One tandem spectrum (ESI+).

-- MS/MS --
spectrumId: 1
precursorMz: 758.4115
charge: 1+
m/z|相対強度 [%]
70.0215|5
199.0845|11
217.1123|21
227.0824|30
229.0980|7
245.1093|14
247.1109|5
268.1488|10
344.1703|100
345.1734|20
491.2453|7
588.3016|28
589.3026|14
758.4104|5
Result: Ion C41H51F3N9O2+; neutral C41H50F3N9O2, RDBE 20; structure open. tR 185 s.
Fragment ions: 227.0824 C13H11N2O2+ | 229.0980 C13H13N2O2+ | 758.4104 C41H51F3N9O2+ precursor

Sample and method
Organism: Paenibacillus
MS platform: impact HD
Sample metadata: material: bacterial culture extract; medium: BHI; time: 96 h
Study: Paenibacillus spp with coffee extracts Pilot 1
Tags: Paenibacillus, Coffee
Accession: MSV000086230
